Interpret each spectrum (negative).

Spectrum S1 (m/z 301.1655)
57.0345	29	C3H5O-
59.0139	100	C2H3O2-
301.1651	30	C15H25O6- (precursor)
Annotation?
The ion is C15H25O6-. Elutes at 86 s. Energy setting: 30.

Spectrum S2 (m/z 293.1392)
59.0138	25	C2H3O2-
191.0714	5	C11H11O3-
233.1039	18
275.2016	5
293.1401	100	C16H21O5- (precursor)
Which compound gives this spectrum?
The ion is C16H21O5-. Elutes at 90 s. Energy setting: 30.

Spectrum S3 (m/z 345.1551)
57.0345	20	C3H5O-
59.0138	100	C2H3O2-
87.0089	36	C3H3O3-
99.0457	20	C5H7O2-
99.9848	17
156.1368	18
345.1557	46	C16H25O8- (precursor)
Identity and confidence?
The ion is C16H25O8-. Elutes at 88 s. Energy setting: 30.

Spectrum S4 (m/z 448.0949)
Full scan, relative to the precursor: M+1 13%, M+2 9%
59.0138	11	C2H3O2-
61.9883	100
87.0090	7	C3H3O3-
225.0073	29	C6H9O7S-
226.0096	24
310.8654	6
351.9204	7
Best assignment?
Precursor ion composition C14H26NO11S2-; no structure assigned. Elutes at 84 s. Energy setting: 30.

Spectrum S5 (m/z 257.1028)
59.0141	37	C2H3O2-
61.9200	39
83.0503	68	C5H7O-
87.0088	65	C3H3O3-
97.0662	44	C6H9O-
130.0570	38
153.0928	93	C9H13O2-
239.0930	38	C12H15O5-
257.1039	100	C12H17O6- (precursor)
What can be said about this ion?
The ion is C12H17O6-. Elutes at 88 s. Energy setting: 30.

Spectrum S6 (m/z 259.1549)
57.0342	16	C3H5O-
59.0139	66	C2H3O2-
87.0085	100	C3H3O3-
95.0502	21	C6H7O-
99.0455	27	C5H7O2-
259.1552	47	C13H23O5- (precursor)
What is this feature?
The ion is C13H23O5-. Elutes at 87 s. Energy setting: 30.

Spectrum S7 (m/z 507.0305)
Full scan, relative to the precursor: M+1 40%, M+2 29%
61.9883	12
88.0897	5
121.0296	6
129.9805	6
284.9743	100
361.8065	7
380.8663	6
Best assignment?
No annotation. Elutes at 83 s. Energy setting: 30.

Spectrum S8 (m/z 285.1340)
51.9454	41
59.0138	100	C2H3O2-
87.0086	62	C3H3O3-
251.9938	45
285.1340	66	C14H21O6- (precursor)
Annotation?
The ion is C14H21O6-. Elutes at 80 s. Energy setting: 30.
Chance of each structure for C14H22O6 [M-H]-: 2-(3,7-dimethylocta-2,6-dienoxy)-3-hydroxybutanedioic acid, CC(C)=CCCC(C)=CCOC(C(=O)O)C(O)C(=O)O, p=18% | other, p=82%

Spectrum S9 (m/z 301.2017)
57.0343	34	C3H5O-
59.0138	100	C2H3O2-
72.9982	20
84.8923	24
87.0450	21	C4H7O2-
114.1121	21
What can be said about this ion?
The ion is C16H29O5-. Elutes at 81 s. Energy setting: 30.

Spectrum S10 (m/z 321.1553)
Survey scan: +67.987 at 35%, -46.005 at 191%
59.0138	100	C2H3O2-
67.9781	33
73.0300	41	C3H5O2-
77.0979	31
What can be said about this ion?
The ion is C14H25O8-. Elutes at 85 s. Energy setting: 30.

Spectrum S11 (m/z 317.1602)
57.0346	12	C3H5O-
59.0138	100	C2H3O2-
60.0875	13
62.8996	10
66.0501	12
87.0088	24	C3H3O3-
95.0508	16	C6H7O-
99.0452	36	C5H7O2-
143.0705	14	C7H11O3-
234.9760	22
235.9736	14
317.1605	27	C15H25O7- (precursor)
Annotation?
The ion is C15H25O7-. Elutes at 79 s. Energy setting: 30.

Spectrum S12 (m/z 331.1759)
59.0138	100	C2H3O2-
76.9088	8
87.0092	10	C3H3O3-
116.0965	7
200.2496	7
271.1197	20
331.1768	10	C16H27O7- (precursor)
Best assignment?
The ion is C16H27O7-. Elutes at 86 s. Energy setting: 30.

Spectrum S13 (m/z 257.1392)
57.0343	39	C3H5O-
83.0501	90	C5H7O-
87.0081	62	C3H3O3-
97.0656	34	C6H9O-
137.0603	33	C8H9O2-
155.0717	41	C8H11O3-
257.1401	100	C13H21O5- (precursor)
Identity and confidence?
The ion is C13H21O5-. Elutes at 90 s. Energy setting: 30.

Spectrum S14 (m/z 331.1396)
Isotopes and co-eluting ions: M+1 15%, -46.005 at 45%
59.0138	100	C2H3O2-
87.0090	12	C3H3O3-
244.8646	8
253.2982	8
271.1184	12	C13H19O6-
Which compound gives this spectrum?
The ion is C15H23O8-. Elutes at 87 s. Energy setting: 30.

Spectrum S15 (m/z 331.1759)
59.0139	100	C2H3O2-
62.0237	8
87.0092	17	C3H3O3-
95.0491	8
105.1346	8
271.1210	22
Annotation?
The ion is C16H27O7-. Elutes at 80 s. Energy setting: 30.

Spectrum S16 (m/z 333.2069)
59.0139	100	C2H3O2-
87.0087	52	C3H3O3-
97.0655	24	C6H9O-
113.0610	21	C6H9O2-
189.2405	19
208.9343	21
Identity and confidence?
The ion is C20H29O4-. Elutes at 89 s. Energy setting: 30.
Chance of each structure for C20H30O4 [M-H]-: 11-epi-sinulariolide, C=C1C(=O)OC2(C)CCC1CC1OC1(C)CCC=C(C)CCC2O, p=12% | C=CC1(C)CCC(C(C)=O)C(OC(=O)C=CC(C)(C)O)C1C(=C)C, p=3% | other, p=85%

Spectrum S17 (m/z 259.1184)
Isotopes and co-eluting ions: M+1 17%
57.0343	22	C3H5O-
59.0139	53	C2H3O2-
87.0087	100	C3H3O3-
143.0728	20
148.8983	16
259.1196	91	C12H19O6- (precursor)
Which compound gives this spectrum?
The ion is C12H19O6-. Elutes at 85 s. Energy setting: 30.

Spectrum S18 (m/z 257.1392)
87.0086	66	C3H3O3-
127.0410	41	C6H7O3-
137.0605	39	C8H9O2-
155.0717	42	C8H11O3-
257.1409	100	C13H21O5- (precursor)
Identity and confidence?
The ion is C13H21O5-. Elutes at 84 s. Energy setting: 30.

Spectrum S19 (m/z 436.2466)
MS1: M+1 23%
57.0345	1	C3H5O-
59.0138	2	C2H3O2-
61.9883	7
78.9589	8	O3P-
96.9696	1
152.9957	15	C3H6O5P-
171.0063	15	C3H8O6P-
176.9886	1
211.9200	1
229.9307	1
285.9747	1
286.9718	1
287.9728	1
362.2104	6	C17H33NO5P-
436.2472	100	C20H39NO7P- (precursor)
Which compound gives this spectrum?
Best ion formula, uncertain: C20H39NO7P-. Likely class: Glycerophospholipids. Elutes at 82 s. Energy setting: 30.

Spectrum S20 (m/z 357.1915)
59.0138	100	C2H3O2-
70.9317	25
87.0087	30	C3H3O3-
187.0040	24
221.9212	28
What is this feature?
The ion is C18H29O7-. Elutes at 83 s. Energy setting: 30.

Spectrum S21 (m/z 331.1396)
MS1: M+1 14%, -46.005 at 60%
59.0138	100	C2H3O2-
99.0445	9	C5H7O2-
211.2297	7
Identity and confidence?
The ion is C15H23O8-. Elutes at 81 s. Energy setting: 30.

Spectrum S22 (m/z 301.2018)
51.9831	21
59.0139	100	C2H3O2-
168.1913	24
276.1969	19
284.9926	28
What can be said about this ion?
The ion is C16H29O5-. Elutes at 89 s. Energy setting: 30.

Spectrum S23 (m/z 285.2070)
56.9309	25
59.0137	60	C2H3O2-
87.0086	37	C3H3O3-
285.2084	100	C16H29O4- (precursor)
What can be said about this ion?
The ion is C16H29O4-. Elutes at 88 s. Energy setting: 30.

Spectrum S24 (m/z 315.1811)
51.8992	12
59.0138	100	C2H3O2-
71.0500	14	C4H7O-
87.0085	27	C3H3O3-
243.1418	13
271.2084	18
What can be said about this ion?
The ion is C16H27O6-. Elutes at 83 s. Energy setting: 30.

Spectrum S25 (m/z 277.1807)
59.0140	88	C2H3O2-
217.1092	45
271.7701	39
277.1817	100	C17H25O3- (precursor)
What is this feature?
The ion is C17H25O3-. Elutes at 83 s. Energy setting: 30.

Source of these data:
Sample origin: Caenorhabditis elegans
Mass spectrometer: Thermo Orbitrap ID-X Tribrid
Study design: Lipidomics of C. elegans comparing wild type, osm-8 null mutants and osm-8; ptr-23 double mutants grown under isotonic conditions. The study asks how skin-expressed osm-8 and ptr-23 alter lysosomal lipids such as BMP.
Genotype: wild type
Medium: NGM plates with OP50, 51 mM NaCl
Time: day 1 adult
Method: negative mode lipidomics, C18
Material: whole worms (day 1 adults)
Dataset: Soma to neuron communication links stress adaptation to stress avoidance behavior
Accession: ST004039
